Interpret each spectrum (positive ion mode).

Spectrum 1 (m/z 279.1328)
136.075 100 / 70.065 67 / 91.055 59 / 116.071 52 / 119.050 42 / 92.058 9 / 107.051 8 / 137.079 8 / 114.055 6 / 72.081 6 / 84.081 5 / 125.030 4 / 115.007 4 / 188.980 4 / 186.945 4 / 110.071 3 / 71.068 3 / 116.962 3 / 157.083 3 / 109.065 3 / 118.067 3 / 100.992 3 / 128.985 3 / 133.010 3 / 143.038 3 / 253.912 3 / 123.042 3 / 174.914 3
Assigned ions: 136.075 C8H10NO+, 91.055 C7H7+, 70.065 C4H8N+. Likely formula C14H18N2O4 ([M+H]+, ion C14H19N2O4+). Likely class: Carboxylic acids and derivatives. (p = 0.94). Eluted at 1.1 min.

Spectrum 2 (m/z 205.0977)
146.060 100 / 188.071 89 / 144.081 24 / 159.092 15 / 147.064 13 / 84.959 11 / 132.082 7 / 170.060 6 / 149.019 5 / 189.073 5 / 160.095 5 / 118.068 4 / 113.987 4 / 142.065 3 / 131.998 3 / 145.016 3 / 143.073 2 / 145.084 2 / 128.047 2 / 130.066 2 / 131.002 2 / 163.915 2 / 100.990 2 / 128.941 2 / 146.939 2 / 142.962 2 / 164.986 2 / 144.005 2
Neutral losses: H3N (ammonia) to 188.071. C11H12N2O2, [M+H]+: Tryptophan or an isomer (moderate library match). NC(Cc1c[nH]c2ccccc12)C(=O)O Ambiguous: O=C(O)CNCc1c[nH]c2ccccc12 fits too. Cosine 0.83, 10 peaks. Eluted at 1.5 min.

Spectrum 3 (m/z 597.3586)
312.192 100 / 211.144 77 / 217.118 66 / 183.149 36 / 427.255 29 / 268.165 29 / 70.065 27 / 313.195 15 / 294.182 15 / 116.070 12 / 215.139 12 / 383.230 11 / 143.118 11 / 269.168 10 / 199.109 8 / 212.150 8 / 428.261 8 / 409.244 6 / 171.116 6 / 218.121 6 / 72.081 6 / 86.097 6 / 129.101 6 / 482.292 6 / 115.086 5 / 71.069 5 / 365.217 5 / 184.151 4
Fragments: 312.192 C15H26N3O4+, 217.118 C9H17N2O4+, 211.144 C11H19N2O2+. Likely formula C28H48N6O8 ([M+H]+, ion C28H49N6O8+). (p = 0.98). Eluted at 4.0 min.

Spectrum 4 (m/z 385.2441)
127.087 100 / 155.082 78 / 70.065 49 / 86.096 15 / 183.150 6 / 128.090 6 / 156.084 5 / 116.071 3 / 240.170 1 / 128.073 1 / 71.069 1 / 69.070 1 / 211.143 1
Fragment formulas: 155.082 C7H11N2O2+, 127.087 C6H11N2O+, 70.065 C4H8N+. Likely formula C18H32N4O5 ([M+H]+, ion C18H33N4O5+). (p = 0.98). Eluted at 3.5 min.
Chance of each structure for C18H32N4O5 [M+H]+: CCC(C)C(NC(=O)C1CCCN1C(=O)CN)C(=O)NC(C(=O)O)C(C)C (in silico): 0.13; CC(C)CC(NC(=O)C1CCCN1C(=O)CN)C(=O)NC(C(=O)O)C(C)C (in silico): 0.03; something else: 0.84

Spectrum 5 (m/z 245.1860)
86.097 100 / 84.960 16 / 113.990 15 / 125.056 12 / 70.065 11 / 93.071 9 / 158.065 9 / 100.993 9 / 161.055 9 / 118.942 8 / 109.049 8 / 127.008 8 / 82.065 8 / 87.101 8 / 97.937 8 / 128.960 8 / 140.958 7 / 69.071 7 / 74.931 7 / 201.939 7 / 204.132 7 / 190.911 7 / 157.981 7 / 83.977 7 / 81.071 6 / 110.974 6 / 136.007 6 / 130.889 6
Assigned ions: 86.097 C5H12N+, 70.065 C4H8N+. Likely formula C12H24N2O3 ([M+H]+, ion C12H25N2O3+). Likely class: Carboxylic acids and derivatives. (p = 0.91). Eluted at 3.5 min.

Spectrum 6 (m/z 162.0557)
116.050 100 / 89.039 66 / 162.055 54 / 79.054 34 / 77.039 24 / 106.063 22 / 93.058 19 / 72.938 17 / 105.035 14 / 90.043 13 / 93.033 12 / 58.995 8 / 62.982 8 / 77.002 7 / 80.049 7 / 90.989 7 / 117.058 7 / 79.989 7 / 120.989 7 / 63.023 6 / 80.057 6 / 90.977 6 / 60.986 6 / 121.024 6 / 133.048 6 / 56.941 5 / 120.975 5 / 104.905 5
Main product ions: 116.050 C8H6N+, 89.039 C7H5+, 79.054 C6H7+. Likely formula C9H7NO2 ([M+H]+, ion C9H8NO2+). Likely class: Quinolines and derivatives. (p = 0.93). Eluted at 1.7 min.
Chance of each structure for C9H7NO2 [M+H]+: 3,4-dihydroxyquinoline, Oc1cnc2ccccc2c1O: 0.19; 3-hydroxy-1H-quinolin-2-one, O=c1[nH]c2ccccc2cc1O: 0.08; Jineol, Oc1cnc2c(O)cccc2c1: 0.05; something else: 0.68

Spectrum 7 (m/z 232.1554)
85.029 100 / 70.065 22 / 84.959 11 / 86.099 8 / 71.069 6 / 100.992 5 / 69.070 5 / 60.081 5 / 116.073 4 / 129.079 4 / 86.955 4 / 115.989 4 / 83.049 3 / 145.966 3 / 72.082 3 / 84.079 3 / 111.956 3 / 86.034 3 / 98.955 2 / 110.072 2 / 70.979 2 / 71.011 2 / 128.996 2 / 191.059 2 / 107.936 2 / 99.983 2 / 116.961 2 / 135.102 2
Peaks explained: 85.029 C4H5O2+, 70.065 C4H8N+, 69.070 C5H9+. Composition C11H22NO4+; not identified further. (p = 0.98). Eluted at 1.4 min.

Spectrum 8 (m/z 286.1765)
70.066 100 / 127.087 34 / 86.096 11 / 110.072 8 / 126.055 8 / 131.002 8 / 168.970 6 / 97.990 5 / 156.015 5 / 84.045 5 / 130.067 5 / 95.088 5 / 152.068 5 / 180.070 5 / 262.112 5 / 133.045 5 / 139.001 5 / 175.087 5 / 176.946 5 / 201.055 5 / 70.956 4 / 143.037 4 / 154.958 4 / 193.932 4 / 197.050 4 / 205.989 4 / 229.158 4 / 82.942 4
Fragment formulas: 127.087 C6H11N2O+, 110.072 C5H8N3+, 86.096 C5H12N+, 70.066 C4H8N+. Likely formula C13H23N3O4 ([M+H]+, ion C13H24N3O4+). (p = 0.93). Eluted at 1.6 min.
Chance of each structure for C13H23N3O4 [M+H]+: Gly-Pro-Ile, CCC(C)C(NC(=O)C1CCCN1C(=O)CN)C(=O)O: 0.31; Gly-Pro-Leu, CC(C)CC(NC(=O)C1CCCN1C(=O)CN)C(=O)O: 0.13; Ile-Pro-Gly, CCC(C)C(N)C(=O)N1CCCC1C(=O)NCC(=O)O: 0.06; Pro-Gly-Ile, CCC(C)C(NC(=O)CNC(=O)C1CCCN1)C(=O)O: 0.05; something else: 0.45

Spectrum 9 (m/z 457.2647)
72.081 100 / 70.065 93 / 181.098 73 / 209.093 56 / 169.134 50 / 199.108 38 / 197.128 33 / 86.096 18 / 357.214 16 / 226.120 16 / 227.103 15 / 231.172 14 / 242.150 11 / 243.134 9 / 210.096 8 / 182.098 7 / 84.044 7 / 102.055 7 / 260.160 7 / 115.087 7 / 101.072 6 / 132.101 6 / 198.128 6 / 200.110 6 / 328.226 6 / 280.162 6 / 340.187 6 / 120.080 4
Fragment formulas: 209.093 C10H13N2O3+, 181.098 C9H13N2O2+, 72.081 C4H10N+, 70.065 C4H8N+. Likely formula C21H36N4O7 ([M+H]+, ion C21H37N4O7+). (p = 0.95). Eluted at 4.0 min.
Chance of each structure for C21H36N4O7 [M+H]+: CC(C)CC(NC(=O)C(NC(=O)C1CCCN1C(=O)C(N)CCC(=O)O)C(C)C)C(=O)O (in silico): 0.13; CCC(C)C(NC(=O)C(NC(=O)C1CCCN1C(=O)C(N)CCC(=O)O)C(C)C)C(=O)O (in silico): 0.06; something else: 0.81

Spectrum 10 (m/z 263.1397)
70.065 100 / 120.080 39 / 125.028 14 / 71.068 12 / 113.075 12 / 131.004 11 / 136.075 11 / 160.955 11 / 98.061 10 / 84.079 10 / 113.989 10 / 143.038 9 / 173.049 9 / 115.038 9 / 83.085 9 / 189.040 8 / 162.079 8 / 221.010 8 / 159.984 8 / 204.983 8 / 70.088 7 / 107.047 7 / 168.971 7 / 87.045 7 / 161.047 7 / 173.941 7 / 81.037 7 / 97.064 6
Fragments: 136.075 C8H10NO+, 120.080 C8H10N+, 115.038 C5H7O3+, 98.061 C5H8NO+, 83.085 C6H11+, 70.065 C4H8N+. Likely formula C14H18N2O3 ([M+H]+, ion C14H19N2O3+). (p = 0.90). Eluted at 1.9 min.

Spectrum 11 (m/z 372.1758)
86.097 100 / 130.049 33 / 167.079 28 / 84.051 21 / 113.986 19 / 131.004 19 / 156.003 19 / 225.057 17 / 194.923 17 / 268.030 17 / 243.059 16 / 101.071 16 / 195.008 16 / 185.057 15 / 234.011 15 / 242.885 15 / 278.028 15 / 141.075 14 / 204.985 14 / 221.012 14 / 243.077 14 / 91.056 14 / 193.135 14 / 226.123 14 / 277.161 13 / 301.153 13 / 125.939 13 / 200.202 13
Composition C16H26N3O7+; not identified further. Another ion of the same compound would help confirm this. (p = 0.97). Eluted at 1.7 min.

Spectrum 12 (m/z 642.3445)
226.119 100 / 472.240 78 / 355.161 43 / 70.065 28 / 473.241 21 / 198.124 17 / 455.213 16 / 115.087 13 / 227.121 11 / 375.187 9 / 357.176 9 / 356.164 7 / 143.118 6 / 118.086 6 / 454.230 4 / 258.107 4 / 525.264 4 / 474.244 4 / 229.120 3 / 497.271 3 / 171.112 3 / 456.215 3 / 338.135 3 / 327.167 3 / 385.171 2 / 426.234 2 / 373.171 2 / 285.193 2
Fragment formulas: 226.119 C10H16N3O3+, 70.065 C4H8N+. Likely formula C28H47N7O10 ([M+H]+, ion C28H48N7O10+). Likely class: Polypeptides. (p = 0.97). Eluted at 4.0 min.
Chance of each structure for C28H47N7O10 [M+H]+: CCC(C)C(NC(=O)CN)C(=O)N1CCCC1C(=O)NC(CCC(N)=O)C(=O)NC(CCC(=O)O)C(=O)NC(C(=O)O)C(C)C (in silico): 0.10; something else: 0.90

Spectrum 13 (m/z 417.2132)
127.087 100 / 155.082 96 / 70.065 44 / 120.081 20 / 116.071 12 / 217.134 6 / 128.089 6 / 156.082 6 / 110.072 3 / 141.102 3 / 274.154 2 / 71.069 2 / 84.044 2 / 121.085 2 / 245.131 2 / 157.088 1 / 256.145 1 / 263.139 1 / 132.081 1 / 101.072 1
Fragment formulas: 217.134 C13H17N2O+, 155.082 C7H11N2O2+, 127.087 C6H11N2O+, 120.081 C8H10N+, 116.071 C5H10NO2+, 70.065 C4H8N+. Likely formula C21H28N4O5 ([M+H]+, ion C21H29N4O5+). (p = 0.98). Eluted at 4.1 min.
Chance of each structure for C21H28N4O5 [M+H]+: NCC(=O)N1CCCC1C(=O)NC(Cc1ccccc1)C(=O)N1CCCC1C(=O)O (in silico): 0.21; something else: 0.79

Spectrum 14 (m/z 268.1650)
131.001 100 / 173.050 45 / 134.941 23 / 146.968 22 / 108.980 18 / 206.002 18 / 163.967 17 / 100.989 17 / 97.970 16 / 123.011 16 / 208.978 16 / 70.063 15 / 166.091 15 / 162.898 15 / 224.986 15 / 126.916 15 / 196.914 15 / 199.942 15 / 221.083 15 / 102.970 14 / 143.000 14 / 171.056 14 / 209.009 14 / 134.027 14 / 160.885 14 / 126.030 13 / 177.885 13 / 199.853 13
Unknown. Eluted at 3.3 min.

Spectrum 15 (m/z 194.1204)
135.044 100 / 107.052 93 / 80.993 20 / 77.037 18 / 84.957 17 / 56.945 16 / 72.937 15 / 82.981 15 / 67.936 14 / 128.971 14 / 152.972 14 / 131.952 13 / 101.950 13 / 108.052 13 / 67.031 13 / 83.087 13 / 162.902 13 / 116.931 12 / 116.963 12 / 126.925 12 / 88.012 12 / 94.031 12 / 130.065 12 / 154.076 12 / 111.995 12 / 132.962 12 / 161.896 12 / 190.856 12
Unassigned. Eluted at 3.3 min.

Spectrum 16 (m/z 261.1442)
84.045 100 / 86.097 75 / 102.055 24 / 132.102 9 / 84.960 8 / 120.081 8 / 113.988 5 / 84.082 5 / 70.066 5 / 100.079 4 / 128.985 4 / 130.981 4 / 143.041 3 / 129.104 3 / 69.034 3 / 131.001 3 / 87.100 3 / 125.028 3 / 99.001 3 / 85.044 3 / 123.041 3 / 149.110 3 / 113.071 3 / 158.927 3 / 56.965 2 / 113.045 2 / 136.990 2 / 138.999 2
Likely formula C11H20N2O5 ([M+H]+, ion C11H21N2O5+). (p = 0.98). Eluted at 1.4 min.
Chance of each structure for C11H20N2O5 [M+H]+: Glu-Leu, CC(C)CC(NC(=O)C(N)CCC(=O)O)C(=O)O: 0.21; gamma-Glu-Ile, CCC(C)C(NC(=O)CCC(N)C(=O)O)C(=O)O: 0.07; gamma-Glutamylleucine, CC(C)CC(NC(=O)CCC(N)C(=O)O)C(=O)O: 0.04; something else: 0.68

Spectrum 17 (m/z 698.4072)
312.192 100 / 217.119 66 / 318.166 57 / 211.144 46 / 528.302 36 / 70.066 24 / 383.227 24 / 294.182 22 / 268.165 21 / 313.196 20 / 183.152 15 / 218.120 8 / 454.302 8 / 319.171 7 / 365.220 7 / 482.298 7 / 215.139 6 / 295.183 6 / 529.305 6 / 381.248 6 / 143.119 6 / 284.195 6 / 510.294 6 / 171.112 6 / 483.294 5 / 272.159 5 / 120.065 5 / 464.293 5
Likely formula C32H55N7O10 ([M+H]+, ion C32H56N7O10+). (p = 0.97). Eluted at 3.7 min.

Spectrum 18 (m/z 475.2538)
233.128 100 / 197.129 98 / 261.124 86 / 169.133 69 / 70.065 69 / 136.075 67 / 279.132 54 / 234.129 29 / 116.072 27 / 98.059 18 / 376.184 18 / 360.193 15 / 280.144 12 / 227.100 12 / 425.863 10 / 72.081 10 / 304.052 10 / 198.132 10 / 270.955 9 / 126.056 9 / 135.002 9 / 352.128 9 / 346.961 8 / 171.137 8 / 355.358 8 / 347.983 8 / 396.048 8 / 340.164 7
Likely formula C24H34N4O6 ([M+H]+, ion C24H35N4O6+). Likely class: Polypeptides. (p = 0.94). Eluted at 3.4 min.
Chance of each structure for C24H34N4O6 [M+H]+: CC(C)C(N)C(=O)N1CCCC1C(=O)NC(Cc1ccc(O)cc1)C(=O)N1CCCC1C(=O)O (in silico): 0.23; something else: 0.77

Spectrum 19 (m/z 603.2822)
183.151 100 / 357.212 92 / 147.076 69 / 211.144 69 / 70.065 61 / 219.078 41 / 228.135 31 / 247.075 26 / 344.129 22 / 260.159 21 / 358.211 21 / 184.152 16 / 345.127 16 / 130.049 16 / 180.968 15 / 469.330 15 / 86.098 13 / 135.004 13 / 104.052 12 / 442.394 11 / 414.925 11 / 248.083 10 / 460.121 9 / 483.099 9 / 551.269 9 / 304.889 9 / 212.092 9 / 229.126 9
Fragment formulas: 344.129 C14H22N3O5S+, 228.135 C10H18N3O3+, 219.078 C11H11N2O3+, 211.144 C11H19N2O2+, 183.151 C10H19N2O+, 70.065 C4H8N+. Likely formula C25H42N6O9S ([M+H]+, ion C25H43N6O9S+). (p = 0.93). Eluted at 3.4 min.

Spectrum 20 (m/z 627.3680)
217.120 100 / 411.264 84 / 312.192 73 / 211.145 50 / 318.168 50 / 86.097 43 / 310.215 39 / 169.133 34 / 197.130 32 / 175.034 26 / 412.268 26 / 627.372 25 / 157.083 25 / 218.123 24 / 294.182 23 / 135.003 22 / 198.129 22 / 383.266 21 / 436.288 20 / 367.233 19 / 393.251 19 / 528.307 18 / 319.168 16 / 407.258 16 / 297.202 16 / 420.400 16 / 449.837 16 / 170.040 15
Not annotated. Eluted at 3.1 min.

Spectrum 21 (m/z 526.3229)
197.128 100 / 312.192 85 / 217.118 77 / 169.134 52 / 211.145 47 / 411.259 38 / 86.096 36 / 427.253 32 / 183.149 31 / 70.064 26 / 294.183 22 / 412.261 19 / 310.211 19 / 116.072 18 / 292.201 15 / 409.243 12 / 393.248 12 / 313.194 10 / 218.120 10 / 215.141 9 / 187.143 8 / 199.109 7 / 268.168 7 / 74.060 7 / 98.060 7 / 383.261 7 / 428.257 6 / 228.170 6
Likely formula C25H43N5O7 ([M+H]+, ion C25H44N5O7+). (p = 0.99). Eluted at 3.6 min.

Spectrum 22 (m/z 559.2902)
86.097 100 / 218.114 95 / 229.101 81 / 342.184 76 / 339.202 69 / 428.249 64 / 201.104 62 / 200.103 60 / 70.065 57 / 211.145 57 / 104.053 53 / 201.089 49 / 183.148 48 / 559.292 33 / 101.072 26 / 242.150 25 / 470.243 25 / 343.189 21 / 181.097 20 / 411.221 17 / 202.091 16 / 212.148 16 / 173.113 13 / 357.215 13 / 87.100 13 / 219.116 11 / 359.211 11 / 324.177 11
Peaks explained: 218.114 C8H16N3O4+, 86.097 C5H12N+. Likely formula C24H42N6O7S ([M+H]+, ion C24H43N6O7S+). (p = 0.96). Eluted at 3.6 min.
Chance of each structure for C24H42N6O7S [M+H]+: CCC(C)C(NC(=O)C1CCCN1C(=O)C(N)CCSC)C(=O)NC(CCC(N)=O)C(=O)NC(C)C(=O)O: 0.29; CSCCC(N)C(=O)N1CCCC1C(=O)NC(CC(C)C)C(=O)NC(CCC(N)=O)C(=O)NC(C)C(=O)O (in silico): 0.05; something else: 0.66

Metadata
Source: Penicillium camemberti
Acquired on: impact
Preparation in this study: Fungi grown alone on cheese curd agar; UPLC C18 gradient 10-100% acetonitrile over 12 min, held at 100% for 2 min; MS2 on qTOF (Bruker impact).
Treatment: monoculture (no partner)
Strain: SAM3
Medium: cheese curd agar
Data set: Fungi IKproject pooledbiologicalreplicates MS2
Repository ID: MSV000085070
